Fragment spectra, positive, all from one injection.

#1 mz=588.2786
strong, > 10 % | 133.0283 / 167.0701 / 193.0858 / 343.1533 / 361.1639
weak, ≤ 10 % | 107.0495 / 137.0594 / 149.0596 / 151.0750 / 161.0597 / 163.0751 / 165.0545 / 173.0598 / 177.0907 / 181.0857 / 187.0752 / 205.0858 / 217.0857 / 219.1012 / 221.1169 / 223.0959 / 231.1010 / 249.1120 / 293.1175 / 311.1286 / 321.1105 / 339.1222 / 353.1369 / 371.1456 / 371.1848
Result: Likely formula C31H38O10 ([M+NH4]+, ion C31H42NO10+). Retention 12.3 min.
Assigned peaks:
  133.0283 C8H5O2+
  137.0594 C8H9O2+
  165.0545 C9H9O3+
  167.0701 C9H11O3+
  181.0857 C10H13O3+
  193.0858 C11H13O3+
  219.1012 C13H15O3+
  223.0959 C12H15O4+
  249.1120 C14H17O4+
  339.1222 C20H19O5+
  343.1533 C20H23O5+
  361.1639 C20H25O6+

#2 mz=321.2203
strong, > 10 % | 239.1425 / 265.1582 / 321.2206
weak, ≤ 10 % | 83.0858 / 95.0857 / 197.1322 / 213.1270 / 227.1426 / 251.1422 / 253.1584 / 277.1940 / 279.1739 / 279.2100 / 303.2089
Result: Best ion formula, uncertain: C23H29O+. Retention 12.3 min.
Assigned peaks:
  213.1270 C15H17O+
  227.1426 C16H19O+ (C7H10 lost)
  239.1425 C17H19O+ (C6H10 lost)
  253.1584 C18H21O+ (C5H8 lost)
  265.1582 C19H21O+ (C4H8 lost)
  279.1739 C20H23O+ (C3H6 lost)
  321.2206 precursor

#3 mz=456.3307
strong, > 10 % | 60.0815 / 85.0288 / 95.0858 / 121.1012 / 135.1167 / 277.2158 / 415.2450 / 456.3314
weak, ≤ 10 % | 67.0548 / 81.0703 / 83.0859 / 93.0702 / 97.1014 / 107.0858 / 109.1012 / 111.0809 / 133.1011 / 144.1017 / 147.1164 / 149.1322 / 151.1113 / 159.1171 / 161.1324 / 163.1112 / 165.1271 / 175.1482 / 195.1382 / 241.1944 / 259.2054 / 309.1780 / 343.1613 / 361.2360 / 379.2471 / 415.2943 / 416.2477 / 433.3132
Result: [M+H]+ of CAR 18:2;O2, C25H45NO6 (rule-based lipid annotation). Only the carbons, unsaturation and extra oxygens of the chain are known. Retention 12.3 min.
Assigned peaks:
  60.0815 C3H10N+
  67.0548 C5H7+
  81.0703 C6H9+
  83.0859 C6H11+
  85.0288 C4H5O2+
  93.0702 C7H9+
  95.0858 C7H11+
  107.0858 C8H11+
  109.1012 C8H13+
  121.1012 C9H13+
  133.1011 C10H13+
  135.1167 C10H15+
  144.1017 C7H14NO2+
  147.1164 C11H15+
  149.1322 C11H17+
  159.1171 C12H15+
  161.1324 C12H17+
  165.1271 C11H17O+
  241.1944 C18H25+
  277.2158 C18H29O2+
  379.2471 C22H35O5+ (C3H11NO lost)
  456.3314 precursor

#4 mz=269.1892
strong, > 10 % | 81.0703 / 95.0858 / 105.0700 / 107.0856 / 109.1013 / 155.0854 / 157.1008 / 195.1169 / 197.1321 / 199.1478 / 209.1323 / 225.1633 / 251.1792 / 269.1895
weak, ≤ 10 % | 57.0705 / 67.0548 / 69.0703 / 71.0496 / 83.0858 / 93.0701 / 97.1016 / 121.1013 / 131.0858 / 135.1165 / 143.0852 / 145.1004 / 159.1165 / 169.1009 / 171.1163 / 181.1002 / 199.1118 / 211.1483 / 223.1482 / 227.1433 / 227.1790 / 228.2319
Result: Ion formula C19H25O+; adduct and structure open. Retention 12.3 min.
Assigned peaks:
  57.0705 C4H9+
  67.0548 C5H7+
  69.0703 C5H9+
  71.0496 C4H7O+
  81.0703 C6H9+
  83.0858 C6H11+
  93.0701 C7H9+
  95.0858 C7H11+
  97.1016 C7H13+
  105.0700 C8H9+
  107.0856 C8H11+
  109.1013 C8H13+
  121.1013 C9H13+
  131.0858 C10H11+
  135.1165 C10H15+
  143.0852 C11H11+
  145.1004 C11H13+
  155.0854 C12H11+
  157.1008 C12H13+
  159.1165 C12H15+
  169.1009 C13H13+
  171.1163 C13H15+ (C6H10O lost)
  181.1002 C14H13+ (C5H12O lost)
  195.1169 C15H15+ (C4H10O lost)
  197.1321 C15H17+ (C4H8O lost)
  199.1118 C14H15O+ (C5H10 lost)
  199.1478 C15H19+ (C4H6O lost)
  209.1323 C16H17+ (C3H8O lost)
  211.1483 C16H19+ (C3H6O lost)
  223.1482 C17H19+ (C2H6O lost)
  225.1633 C17H21+ (C2H4O lost)
  227.1433 C16H19O+ (C3H6 lost)
  227.1790 C17H23+ (C2H2O lost)
  251.1792 C19H23+ (H2O lost)
  269.1895 precursor

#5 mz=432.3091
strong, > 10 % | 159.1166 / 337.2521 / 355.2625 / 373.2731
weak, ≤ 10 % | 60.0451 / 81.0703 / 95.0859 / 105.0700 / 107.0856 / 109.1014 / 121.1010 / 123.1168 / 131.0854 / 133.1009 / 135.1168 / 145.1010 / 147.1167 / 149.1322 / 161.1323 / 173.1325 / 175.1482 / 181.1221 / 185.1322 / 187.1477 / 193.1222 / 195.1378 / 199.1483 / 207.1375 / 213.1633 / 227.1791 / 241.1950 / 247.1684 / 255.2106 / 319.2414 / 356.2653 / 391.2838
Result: Best ion formula, uncertain: C26H42NO4+. Another ion of the same compound would help confirm this. Retention 12.4 min.
Assigned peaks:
  81.0703 C6H9+
  123.1168 C9H15+
  133.1009 C10H13+
  145.1010 C11H13+
  147.1167 C11H15+
  159.1166 C12H15+
  161.1323 C12H17+
  173.1325 C13H17+
  199.1483 C15H19+
  213.1633 C16H21+
  319.2414 C24H31+
  337.2521 C24H33O+ (C2H9NO3 lost)
  355.2625 C24H35O2+ (C2H7NO2 lost)
  373.2731 C24H37O3+ (C2H5NO lost)

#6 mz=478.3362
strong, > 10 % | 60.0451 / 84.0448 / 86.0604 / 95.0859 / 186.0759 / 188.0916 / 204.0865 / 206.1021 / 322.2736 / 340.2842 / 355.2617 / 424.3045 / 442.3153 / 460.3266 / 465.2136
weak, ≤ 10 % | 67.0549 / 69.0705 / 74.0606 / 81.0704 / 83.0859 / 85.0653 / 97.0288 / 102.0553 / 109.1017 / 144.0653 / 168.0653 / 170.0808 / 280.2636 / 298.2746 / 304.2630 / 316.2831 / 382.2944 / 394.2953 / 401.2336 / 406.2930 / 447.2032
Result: Likely formula C24H47NO8 ([M+H]+, ion C24H48NO8+). Retention 12.4 min.
Assigned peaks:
  60.0451 C2H6NO+
  67.0549 C5H7+
  69.0705 C5H9+
  74.0606 C3H8NO+
  81.0704 C6H9+
  83.0859 C6H11+
  84.0448 C4H6NO+
  85.0653 C5H9O+
  86.0604 C4H8NO+
  95.0859 C7H11+
  97.0288 C5H5O2+
  102.0553 C4H8NO2+
  109.1017 C8H13+
  144.0653 C6H10NO3+
  168.0653 C8H10NO3+
  170.0808 C8H12NO3+
  186.0759 C8H12NO4+
  188.0916 C8H14NO4+
  204.0865 C8H14NO5+
  206.1021 C8H16NO5+
  280.2636 C18H34NO+
  298.2746 C18H36NO2+
  340.2842 C20H38NO3+
  382.2944 C22H40NO4+ (C2H8O4 lost)
  394.2953 C23H40NO4+ (CH8O4 lost)
  424.3045 C24H42NO5+ (3 H2O lost)
  442.3153 C24H44NO6+ (2 H2O lost)
  460.3266 C24H46NO7+ (H2O lost)

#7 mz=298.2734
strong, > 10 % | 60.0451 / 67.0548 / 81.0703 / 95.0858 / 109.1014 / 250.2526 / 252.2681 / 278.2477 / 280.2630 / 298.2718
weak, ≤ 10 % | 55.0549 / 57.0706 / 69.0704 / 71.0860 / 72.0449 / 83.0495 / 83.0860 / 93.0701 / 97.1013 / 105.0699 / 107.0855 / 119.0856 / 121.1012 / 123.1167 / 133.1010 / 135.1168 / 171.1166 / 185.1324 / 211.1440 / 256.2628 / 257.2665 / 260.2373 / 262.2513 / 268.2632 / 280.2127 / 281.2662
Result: Ion formula C18H36NO2+; adduct and structure open. Retention 12.4 min.
Assigned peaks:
  57.0706 C4H9+
  60.0451 C2H6NO+
  67.0548 C5H7+
  69.0704 C5H9+
  71.0860 C5H11+
  72.0449 C3H6NO+
  81.0703 C6H9+
  83.0860 C6H11+
  95.0858 C7H11+
  97.1013 C7H13+
  109.1014 C8H13+
  119.0856 C9H11+
  121.1012 C9H13+
  123.1167 C9H15+
  133.1010 C10H13+
  135.1168 C10H15+
  250.2526 C17H32N+ (CH4O2 lost)
  252.2681 C17H34N+ (CH2O2 lost)
  256.2628 C16H34NO+ (C2H2O lost)
  280.2630 C18H34NO+ (H2O lost)
  298.2718 precursor

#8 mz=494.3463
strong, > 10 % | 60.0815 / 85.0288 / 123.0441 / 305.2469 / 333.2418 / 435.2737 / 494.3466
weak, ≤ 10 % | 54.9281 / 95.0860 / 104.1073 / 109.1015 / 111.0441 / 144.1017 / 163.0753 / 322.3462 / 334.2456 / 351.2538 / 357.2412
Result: Fragments are those of a acylcarnitine. Mass fits CAR 21:4;O2, C28H47NO6, as [M+H]+. Retention 12.4 min.
Assigned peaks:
  60.0815 C3H10N+
  85.0288 C4H5O2+
  104.1073 C5H14NO+
  123.0441 C7H7O2+
  144.1017 C7H14NO2+
  305.2469 C20H33O2+
  322.3462 C22H44N+
  333.2418 C21H33O3+
  435.2737 C25H39O6+ (C3H9N lost)
  494.3466 precursor

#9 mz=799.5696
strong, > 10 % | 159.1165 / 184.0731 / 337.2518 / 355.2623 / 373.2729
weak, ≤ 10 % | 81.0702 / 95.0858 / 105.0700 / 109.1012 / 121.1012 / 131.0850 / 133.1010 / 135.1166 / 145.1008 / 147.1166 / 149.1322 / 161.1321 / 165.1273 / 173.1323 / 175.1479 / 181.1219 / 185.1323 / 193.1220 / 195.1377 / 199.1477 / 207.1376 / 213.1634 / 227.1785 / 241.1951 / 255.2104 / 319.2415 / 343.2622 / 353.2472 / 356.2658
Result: Ion formula C48H79O9+; adduct and structure open. Another ion of the same compound would help confirm this. Retention 12.4 min.
Assigned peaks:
  145.1008 C11H13+
  147.1166 C11H15+
  159.1165 C12H15+
  161.1321 C12H17+
  173.1323 C13H17+
  184.0731 C9H12O4+•
  199.1477 C15H19+
  207.1376 C13H19O2+
  213.1634 C16H21+
  319.2415 C24H31+
  337.2518 C24H33O+
  353.2472 C24H33O2+
  355.2623 C24H35O2+
  373.2729 C24H37O3+

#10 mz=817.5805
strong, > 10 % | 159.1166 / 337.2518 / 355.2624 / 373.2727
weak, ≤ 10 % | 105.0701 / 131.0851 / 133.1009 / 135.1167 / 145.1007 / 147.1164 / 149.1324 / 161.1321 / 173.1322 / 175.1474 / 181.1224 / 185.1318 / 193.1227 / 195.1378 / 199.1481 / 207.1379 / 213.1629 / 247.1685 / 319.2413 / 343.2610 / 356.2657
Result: Ion formula C48H81O10+; adduct and structure open. Likely class: Steroids and steroid derivatives. Retention 12.4 min.
Assigned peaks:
  105.0701 C8H9+
  147.1164 C11H15+
  159.1166 C12H15+
  161.1321 C12H17+
  173.1322 C13H17+
  213.1629 C16H21+
  319.2413 C24H31+
  337.2518 C24H33O+
  355.2624 C24H35O2+
  373.2727 C24H37O3+
Possible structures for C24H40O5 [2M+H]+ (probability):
  Muricholic acid, CC(CCC(=O)O)C1CCC2C3C(O)C(O)C4CC(O)CCC4(C)C3CCC12C: 30%
  none of these: 70%

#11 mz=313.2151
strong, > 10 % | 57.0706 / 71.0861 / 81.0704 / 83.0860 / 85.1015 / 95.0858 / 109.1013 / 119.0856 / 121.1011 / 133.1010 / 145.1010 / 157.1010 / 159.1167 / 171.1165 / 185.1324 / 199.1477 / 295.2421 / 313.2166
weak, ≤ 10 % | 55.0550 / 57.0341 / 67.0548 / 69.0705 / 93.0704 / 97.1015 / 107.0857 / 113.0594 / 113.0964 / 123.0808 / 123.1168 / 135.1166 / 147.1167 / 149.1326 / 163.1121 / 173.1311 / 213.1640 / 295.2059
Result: The ion is best explained as C21H29O2+. Retention 12.4 min.
Assigned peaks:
  55.0550 C4H7+
  57.0341 C3H5O+
  57.0706 C4H9+
  67.0548 C5H7+
  69.0705 C5H9+
  71.0861 C5H11+
  81.0704 C6H9+
  83.0860 C6H11+
  85.1015 C6H13+
  93.0704 C7H9+
  95.0858 C7H11+
  97.1015 C7H13+
  107.0857 C8H11+
  109.1013 C8H13+
  113.0594 C6H9O2+
  113.0964 C7H13O+
  119.0856 C9H11+
  121.1011 C9H13+
  123.0808 C8H11O+
  123.1168 C9H15+
  133.1010 C10H13+
  135.1166 C10H15+
  145.1010 C11H13+
  147.1167 C11H15+
  149.1326 C11H17+
  157.1010 C12H13+
  159.1167 C12H15+
  163.1121 C11H15O+
  171.1165 C13H15+
  185.1324 C14H17+
  199.1477 C15H19+
  213.1640 C16H21+
  295.2059 C21H27O+ (H2O lost)
  313.2166 precursor

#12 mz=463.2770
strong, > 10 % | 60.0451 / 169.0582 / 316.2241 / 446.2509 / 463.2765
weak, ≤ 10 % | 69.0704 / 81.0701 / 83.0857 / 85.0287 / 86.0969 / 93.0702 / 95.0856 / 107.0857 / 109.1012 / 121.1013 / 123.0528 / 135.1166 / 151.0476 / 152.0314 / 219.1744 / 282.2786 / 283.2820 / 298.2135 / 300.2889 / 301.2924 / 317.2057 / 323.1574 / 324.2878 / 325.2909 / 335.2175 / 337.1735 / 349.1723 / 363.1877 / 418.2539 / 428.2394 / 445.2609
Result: Likely formula C23H40N2O6 ([M+Na]+, ion C23H40N2NaO6+). Retention 12.4 min.
Assigned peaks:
  60.0451 C2H6NO+
  69.0704 C5H9+
  81.0701 C6H9+
  83.0857 C6H11+
  85.0287 C4H5O2+
  86.0969 C5H12N+
  93.0702 C7H9+
  95.0856 C7H11+
  107.0857 C8H11+
  109.1012 C8H13+
  121.1013 C9H13+
  123.0528 C4H8N2NaO+
  135.1166 C10H15+
  151.0476 C5H8N2NaO2+
  152.0314 C5H7NNaO3+
  169.0582 C5H10N2NaO3+
  219.1744 C15H23O+
  282.2786 C18H36NO+
  298.2135 C18H29NNaO+
  300.2889 C18H38NO2+
  316.2241 C18H31NNaO2+
  323.1574 C14H24N2NaO5+
  335.2175 C15H31N2O6+
  337.1735 C15H26N2NaO5+
  349.1723 C16H26N2NaO5+
  446.2509 C23H37NNaO6+ (NH3 lost)
  463.2765 precursor

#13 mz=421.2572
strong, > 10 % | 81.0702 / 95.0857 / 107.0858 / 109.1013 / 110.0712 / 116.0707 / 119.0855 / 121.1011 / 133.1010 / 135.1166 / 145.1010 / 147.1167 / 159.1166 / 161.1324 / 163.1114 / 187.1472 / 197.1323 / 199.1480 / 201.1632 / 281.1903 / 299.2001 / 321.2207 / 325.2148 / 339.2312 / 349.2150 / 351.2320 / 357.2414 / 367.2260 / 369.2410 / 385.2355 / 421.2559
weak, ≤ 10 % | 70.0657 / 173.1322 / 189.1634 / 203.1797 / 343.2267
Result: Ion formula C24H37O6+; adduct and structure open. Likely class: Steroids and steroid derivatives. Retention 12.4 min.
Assigned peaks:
  81.0702 C6H9+
  95.0857 C7H11+
  107.0858 C8H11+
  109.1013 C8H13+
  119.0855 C9H11+
  121.1011 C9H13+
  133.1010 C10H13+
  135.1166 C10H15+
  145.1010 C11H13+
  147.1167 C11H15+
  159.1166 C12H15+
  161.1324 C12H17+
  163.1114 C11H15O+
  173.1322 C13H17+
  187.1472 C14H19+
  189.1634 C14H21+
  197.1323 C15H17+
  199.1480 C15H19+
  201.1632 C15H21+
  203.1797 C15H23+
  299.2001 C20H27O2+
  321.2207 C23H29O+
  339.2312 C23H31O2+ (CH6O4 lost)
  343.2267 C22H31O3+ (C2H6O3 lost)
  357.2414 C23H33O3+ (CH2O2 + H2O lost)
  367.2260 C24H31O3+ (3 H2O lost)
  421.2559 precursor

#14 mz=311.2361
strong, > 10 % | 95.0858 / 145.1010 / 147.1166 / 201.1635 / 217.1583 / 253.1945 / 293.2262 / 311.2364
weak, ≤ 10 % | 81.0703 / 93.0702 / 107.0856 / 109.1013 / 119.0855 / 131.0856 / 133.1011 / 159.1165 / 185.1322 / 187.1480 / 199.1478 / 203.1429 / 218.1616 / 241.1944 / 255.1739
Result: Ion formula C22H31O+; adduct and structure open. Retention 12.5 min.
Assigned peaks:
  81.0703 C6H9+
  95.0858 C7H11+
  107.0856 C8H11+
  109.1013 C8H13+
  133.1011 C10H13+
  145.1010 C11H13+
  147.1166 C11H15+
  187.1480 C14H19+
  199.1478 C15H19+
  201.1635 C15H21+
  203.1429 C14H19O+
  217.1583 C15H21O+ (C7H10 lost)
  241.1944 C18H25+ (C4H6O lost)
  253.1945 C19H25+ (C3H6O lost)
  293.2262 C22H29+ (H2O lost)
  311.2364 precursor

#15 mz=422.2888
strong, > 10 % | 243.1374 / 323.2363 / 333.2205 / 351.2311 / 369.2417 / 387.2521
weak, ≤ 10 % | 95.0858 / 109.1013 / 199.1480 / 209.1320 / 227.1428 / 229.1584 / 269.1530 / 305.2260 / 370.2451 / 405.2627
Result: Ion formula C24H40NO5+; adduct and structure open. Retention 12.5 min.
Assigned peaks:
  209.1320 C16H17+
  229.1584 C16H21O+
  305.2260 C23H29+
  323.2363 C23H31O+ (CH9NO4 lost)
  333.2205 C24H29O+ (H11NO4 lost)
  351.2311 C24H31O2+ (H9NO3 lost)
  369.2417 C24H33O3+ (2 H2O + NH3 lost)
  387.2521 C24H35O4+ (H2O + NH3 lost)

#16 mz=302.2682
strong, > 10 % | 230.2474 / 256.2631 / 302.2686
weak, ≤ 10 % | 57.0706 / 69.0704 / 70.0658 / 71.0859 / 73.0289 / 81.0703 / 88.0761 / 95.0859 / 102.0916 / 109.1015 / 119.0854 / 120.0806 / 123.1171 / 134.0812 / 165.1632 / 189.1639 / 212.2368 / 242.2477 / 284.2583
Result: Ion formula C17H36NO3+; adduct and structure open. Retention 12.5 min.
Assigned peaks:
  57.0706 C4H9+
  71.0859 C5H11+
  73.0289 C3H5O2+
  81.0703 C6H9+
  88.0761 C4H10NO+
  95.0859 C7H11+
  102.0916 C5H12NO+
  109.1015 C8H13+
  119.0854 C9H11+
  120.0806 C8H10N+
  123.1171 C9H15+
  134.0812 C5H12NO3+
  165.1632 C12H21+
  189.1639 C14H21+
  212.2368 C14H30N+ (C3H6O3 lost)
  230.2474 C14H32NO+ (C3H4O2 lost)
  256.2631 C16H34NO+ (CH2O2 lost)
  284.2583 C17H34NO2+ (H2O lost)
  302.2686 precursor

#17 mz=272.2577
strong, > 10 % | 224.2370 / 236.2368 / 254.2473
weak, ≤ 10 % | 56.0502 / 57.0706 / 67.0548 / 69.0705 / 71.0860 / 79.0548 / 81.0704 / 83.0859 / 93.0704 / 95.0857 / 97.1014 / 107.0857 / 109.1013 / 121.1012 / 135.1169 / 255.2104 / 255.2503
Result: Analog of SPB 17:1;O2; mass difference -14.0157, -CH2. Formula C16H33NO2, [M+H]+. Likely change: one CH2 fewer (demethylated form or lower homolog). The scaffold is a hypothesis. Retention 12.5 min.
Assigned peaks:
  56.0502 C3H6N+
  57.0706 C4H9+
  67.0548 C5H7+
  69.0705 C5H9+
  71.0860 C5H11+
  79.0548 C6H7+
  81.0704 C6H9+
  83.0859 C6H11+
  93.0704 C7H9+
  95.0857 C7H11+
  97.1014 C7H13+
  107.0857 C8H11+
  109.1013 C8H13+
  121.1012 C9H13+
  135.1169 C10H15+
  224.2370 C15H30N+ (CH4O2 lost)
  236.2368 C16H30N+ (2 H2O lost)
  254.2473 C16H32NO+ (H2O lost)

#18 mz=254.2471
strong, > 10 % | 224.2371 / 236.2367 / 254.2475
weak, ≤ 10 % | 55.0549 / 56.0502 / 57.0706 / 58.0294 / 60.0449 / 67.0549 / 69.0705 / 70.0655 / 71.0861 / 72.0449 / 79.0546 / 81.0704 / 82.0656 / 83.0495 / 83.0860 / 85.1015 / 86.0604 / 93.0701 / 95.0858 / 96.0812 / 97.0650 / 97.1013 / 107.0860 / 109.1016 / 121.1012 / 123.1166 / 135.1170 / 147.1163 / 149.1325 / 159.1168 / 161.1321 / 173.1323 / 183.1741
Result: Ion formula C16H32NO+; adduct and structure open. Co-elutes with scan 17, which gives this ion as a fragment: possibly formed in the source. Retention 12.5 min.
Assigned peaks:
  55.0549 C4H7+
  56.0502 C3H6N+
  57.0706 C4H9+
  58.0294 C2H4NO+
  60.0449 C2H6NO+
  67.0549 C5H7+
  69.0705 C5H9+
  71.0861 C5H11+
  79.0546 C6H7+
  81.0704 C6H9+
  82.0656 C5H8N+
  83.0495 C5H7O+
  83.0860 C6H11+
  85.1015 C6H13+
  93.0701 C7H9+
  95.0858 C7H11+
  96.0812 C6H10N+
  97.0650 C6H9O+
  97.1013 C7H13+
  107.0860 C8H11+
  109.1016 C8H13+
  121.1012 C9H13+
  123.1166 C9H15+
  135.1170 C10H15+
  224.2371 C15H30N+ (CH2O lost)
  236.2367 C16H30N+ (H2O lost)
  254.2475 precursor

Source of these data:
Organism or sample type: Mus musculus
Treatment: high-fat diet
Title: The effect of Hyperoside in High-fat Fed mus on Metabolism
